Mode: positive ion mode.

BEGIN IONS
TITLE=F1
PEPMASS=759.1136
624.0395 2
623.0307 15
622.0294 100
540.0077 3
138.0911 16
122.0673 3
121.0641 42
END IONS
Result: Not annotated. RT 0.5 min.

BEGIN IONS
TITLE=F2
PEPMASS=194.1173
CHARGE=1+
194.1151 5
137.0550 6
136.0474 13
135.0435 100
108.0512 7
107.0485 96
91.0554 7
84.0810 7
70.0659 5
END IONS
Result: Ion formula C11H16NO2+; adduct and structure open. Estimated probability 1.00. RT 2.6 min.
Candidates, with the chance of each: (4-carboxyphenyl)methyl-trimethylazanium, C[N+](C)(C)Cc1ccc(C(=O)O)cc1 as [M]+: 14% | 2-phenyl-2-(trimethylazaniumyl)acetate, C[N+](C)(C)C(C(=O)[O-])c1ccccc1 as [M+H]+: 3% | C[N+](C)(C)CC(=O)c1ccc(O)cc1 as [M]+ (in silico): 3% | something else: 80%

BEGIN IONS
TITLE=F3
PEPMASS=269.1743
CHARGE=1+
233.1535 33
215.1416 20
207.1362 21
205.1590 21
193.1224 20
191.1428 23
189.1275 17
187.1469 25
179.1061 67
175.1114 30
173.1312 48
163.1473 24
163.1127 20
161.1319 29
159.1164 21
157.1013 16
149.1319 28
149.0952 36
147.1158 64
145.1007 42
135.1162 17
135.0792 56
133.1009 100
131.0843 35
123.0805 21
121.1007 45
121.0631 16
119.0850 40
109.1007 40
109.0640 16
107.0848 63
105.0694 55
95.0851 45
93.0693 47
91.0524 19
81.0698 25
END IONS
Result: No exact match. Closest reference: artemisinin, CC1CCC2C(C)C(=O)OC3OC4(C)CCC1C32OO4 ([M+H]+ 283.1540), shifted by -13.9793 (+H2 -O). That gives C15H24O4 ([M+H]+). Probably a carbonyl reduced to CH2; the site is not known. The scaffold is a hypothesis. RT 3.4 min.

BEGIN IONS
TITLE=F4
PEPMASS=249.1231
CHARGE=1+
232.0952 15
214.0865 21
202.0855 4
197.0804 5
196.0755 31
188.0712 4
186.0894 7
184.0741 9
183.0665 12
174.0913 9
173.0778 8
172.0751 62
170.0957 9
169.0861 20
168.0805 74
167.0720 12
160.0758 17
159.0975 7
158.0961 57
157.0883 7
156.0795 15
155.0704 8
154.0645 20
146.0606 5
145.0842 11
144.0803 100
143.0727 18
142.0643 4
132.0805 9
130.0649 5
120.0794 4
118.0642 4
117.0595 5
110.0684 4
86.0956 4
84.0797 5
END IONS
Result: Peaks explained: 214.0865 C13H12NO2+, 196.0755 C13H10NO+, 172.0751 C11H10NO+, 168.0805 C12H10N+, 158.0961 C11H12N+, 144.0803 C10H10N+. Ion C13H17N2O3+, likely [M+H]+ of C13H16N2O3; structure open. Estimated probability 0.82. RT 3.0 min.
Candidates for C13H16N2O3 [M+H]+, with the chance of each: 2-amino-3-[2-(2-hydroxyethyl)-1H-indol-3-yl]propanoic acid, NC(Cc1c(CCO)[nH]c2ccccc12)C(=O)O: 26% | NC(CC12COCC1Nc1ccccc12)C(=O)O: 6% | NC(CC12CCOC1Nc1ccccc12)C(=O)O: 4% | NC(CC12OCCC1Nc1ccccc12)C(=O)O: 4% | something else: 60%

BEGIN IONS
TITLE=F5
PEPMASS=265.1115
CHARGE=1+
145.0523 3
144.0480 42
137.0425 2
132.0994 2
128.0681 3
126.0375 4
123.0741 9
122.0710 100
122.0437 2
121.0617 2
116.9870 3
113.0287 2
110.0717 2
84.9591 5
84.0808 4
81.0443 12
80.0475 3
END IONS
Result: [M]+, C12H17N4OS, Cc1ncc(C[n+]2csc(CCO)c2C)c(=N)[nH]1, Thiamine [level 2]. Belongs to Organoheterocyclic compounds / Diazines. RT 0.3 min.

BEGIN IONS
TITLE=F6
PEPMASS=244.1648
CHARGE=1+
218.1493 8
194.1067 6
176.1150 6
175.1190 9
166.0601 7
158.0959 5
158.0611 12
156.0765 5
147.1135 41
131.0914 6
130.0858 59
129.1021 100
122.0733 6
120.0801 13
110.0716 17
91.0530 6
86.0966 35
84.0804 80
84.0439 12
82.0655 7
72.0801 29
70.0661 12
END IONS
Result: Fragment formulas: 130.0858 C6H12NO2+, 129.1021 C6H13N2O+, 84.0804 C5H10N+. Ion C11H22N3O3+, likely [M+H]+ of C11H21N3O3; structure open. Likely class: Carboxylic acids and derivatives. Estimated probability 0.80. RT 2.9 min.
Candidates for C11H21N3O3 [M+H]+, with the chance of each: prolyllysine, NCCCCC(NC(=O)C1CCCN1)C(=O)O: 16% | something else: 84%

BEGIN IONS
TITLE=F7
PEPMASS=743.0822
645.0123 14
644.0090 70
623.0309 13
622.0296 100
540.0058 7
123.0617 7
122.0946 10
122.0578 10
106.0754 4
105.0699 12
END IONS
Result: No confident match or formula. RT 1.7 min.

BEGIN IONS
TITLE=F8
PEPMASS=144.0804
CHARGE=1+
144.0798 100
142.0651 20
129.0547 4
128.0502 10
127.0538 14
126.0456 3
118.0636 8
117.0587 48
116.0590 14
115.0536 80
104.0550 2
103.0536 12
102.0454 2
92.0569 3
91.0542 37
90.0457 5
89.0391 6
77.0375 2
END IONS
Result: Main product ions: 127.0538 C10H7+, 115.0536 C9H7+, 103.0536 C8H7+, 91.0542 C7H7+, 89.0391 C7H5+. Ion formula C10H10N+; adduct and structure open. Likely class: Indoles and derivatives. Estimated probability 1.00. RT 2.9 min.

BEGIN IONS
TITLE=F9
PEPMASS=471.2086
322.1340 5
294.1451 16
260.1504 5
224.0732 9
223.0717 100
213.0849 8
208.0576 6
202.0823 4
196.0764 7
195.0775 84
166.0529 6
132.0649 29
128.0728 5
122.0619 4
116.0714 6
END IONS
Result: No annotation. RT 2.7 min.

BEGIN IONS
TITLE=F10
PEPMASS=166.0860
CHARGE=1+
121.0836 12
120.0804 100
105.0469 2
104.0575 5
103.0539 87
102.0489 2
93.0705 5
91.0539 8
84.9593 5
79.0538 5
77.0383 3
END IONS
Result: Assigned ions: 120.0804 C8H10N+, 103.0539 C8H7+, 93.0705 C7H9+, 91.0539 C7H7+. Level 2: Phenylalanine | C9H11NO2 | [M+H]+ | NC(Cc1ccccc1)C(=O)O. Compound class: Carboxylic acids and derivatives. RT 1.1 min.

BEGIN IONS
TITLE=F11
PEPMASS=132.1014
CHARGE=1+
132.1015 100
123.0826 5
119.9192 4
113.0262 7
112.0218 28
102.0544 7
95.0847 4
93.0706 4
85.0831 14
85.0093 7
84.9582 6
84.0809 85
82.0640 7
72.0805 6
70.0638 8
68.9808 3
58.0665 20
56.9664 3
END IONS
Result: Ion formula C6H14NO2+; adduct and structure open. Estimated probability 0.98. RT 0.3 min.

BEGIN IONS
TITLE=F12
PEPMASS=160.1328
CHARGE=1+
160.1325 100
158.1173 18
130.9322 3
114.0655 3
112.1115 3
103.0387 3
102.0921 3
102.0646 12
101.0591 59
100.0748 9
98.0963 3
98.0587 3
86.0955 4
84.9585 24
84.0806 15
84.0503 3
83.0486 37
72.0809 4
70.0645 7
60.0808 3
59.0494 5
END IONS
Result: Ion formula C8H18NO2+; adduct and structure open. Estimated probability 1.00. RT 0.3 min.

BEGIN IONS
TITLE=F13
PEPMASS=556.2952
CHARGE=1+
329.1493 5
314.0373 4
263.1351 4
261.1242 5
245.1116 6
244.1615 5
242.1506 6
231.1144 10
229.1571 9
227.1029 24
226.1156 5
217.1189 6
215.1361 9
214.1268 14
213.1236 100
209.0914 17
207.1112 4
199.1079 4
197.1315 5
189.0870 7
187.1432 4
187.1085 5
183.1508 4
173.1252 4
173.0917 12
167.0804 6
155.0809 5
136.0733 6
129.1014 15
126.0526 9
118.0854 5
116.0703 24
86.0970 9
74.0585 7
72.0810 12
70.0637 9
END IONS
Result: Assigned ions: 227.1029 C10H15N2O4+, 213.1236 C10H17N2O3+, 116.0703 C5H10NO2+. Ion C25H42N5O9+, likely [M+H]+ of C25H41N5O9; structure open. Estimated probability 0.91. RT 3.3 min.
Candidates for C25H41N5O9 [M+H]+, with the chance of each: CC(=O)NC(C(=O)NC(C(=O)NC(C(=O)N1CCCC1C(=O)N1CCCC1C(=O)O)C(C)C)C(C)O)C(C)O (in silico): 21% | something else: 79%

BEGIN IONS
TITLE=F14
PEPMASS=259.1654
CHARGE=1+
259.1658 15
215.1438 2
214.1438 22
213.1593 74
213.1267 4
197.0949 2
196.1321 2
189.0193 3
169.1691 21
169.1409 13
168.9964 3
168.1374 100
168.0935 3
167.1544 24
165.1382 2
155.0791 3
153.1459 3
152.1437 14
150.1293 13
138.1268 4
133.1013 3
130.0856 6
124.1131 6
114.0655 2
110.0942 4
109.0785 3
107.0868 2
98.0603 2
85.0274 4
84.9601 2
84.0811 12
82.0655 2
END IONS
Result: Ion C12H23N2O4+, likely [M+H]+ of C12H22N2O4; structure open. Likely class: Carboxylic acids and derivatives. Estimated probability 0.95. RT 0.4 min.

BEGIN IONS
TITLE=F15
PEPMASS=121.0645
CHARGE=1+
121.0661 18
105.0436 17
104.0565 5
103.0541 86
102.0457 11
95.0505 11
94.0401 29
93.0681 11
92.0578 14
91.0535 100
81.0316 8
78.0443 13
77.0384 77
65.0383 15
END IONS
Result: Ion formula C8H9O+; adduct and structure open. Estimated probability 1.00. RT 0.6 min.

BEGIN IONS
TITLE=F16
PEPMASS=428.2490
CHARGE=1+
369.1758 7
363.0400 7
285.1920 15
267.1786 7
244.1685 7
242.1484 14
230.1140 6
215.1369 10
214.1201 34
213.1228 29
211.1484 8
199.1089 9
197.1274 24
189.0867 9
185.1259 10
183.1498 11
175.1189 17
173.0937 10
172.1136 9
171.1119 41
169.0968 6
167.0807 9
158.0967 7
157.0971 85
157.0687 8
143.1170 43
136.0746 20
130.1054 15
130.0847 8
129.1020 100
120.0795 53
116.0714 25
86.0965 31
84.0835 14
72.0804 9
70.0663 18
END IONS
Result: Ion C19H34N5O6+, likely [M+H]+ of C19H33N5O6; structure open. Estimated probability 0.90. RT 3.3 min.

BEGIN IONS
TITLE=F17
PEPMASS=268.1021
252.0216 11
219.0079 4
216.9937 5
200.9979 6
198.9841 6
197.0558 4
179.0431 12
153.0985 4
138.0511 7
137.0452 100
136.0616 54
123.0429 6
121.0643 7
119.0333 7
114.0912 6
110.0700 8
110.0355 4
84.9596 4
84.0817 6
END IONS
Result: No confident match or formula. RT 0.7 min.

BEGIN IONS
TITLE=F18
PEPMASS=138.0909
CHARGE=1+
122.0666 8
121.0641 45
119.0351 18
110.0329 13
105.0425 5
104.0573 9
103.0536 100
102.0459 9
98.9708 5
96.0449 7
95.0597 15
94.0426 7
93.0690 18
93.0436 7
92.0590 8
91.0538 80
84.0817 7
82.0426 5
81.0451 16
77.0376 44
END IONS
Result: Ion formula C8H12NO+; adduct and structure open. Likely class: Benzene and substituted derivatives. Estimated probability 1.00. RT 0.3 min.

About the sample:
Organism: Acinonyx jubatus
Instrument: maXis
Sample metadata: material: feces; method: C18 positive ESI maXis; treatment: original diet (Special Beef); health: healthy
Project: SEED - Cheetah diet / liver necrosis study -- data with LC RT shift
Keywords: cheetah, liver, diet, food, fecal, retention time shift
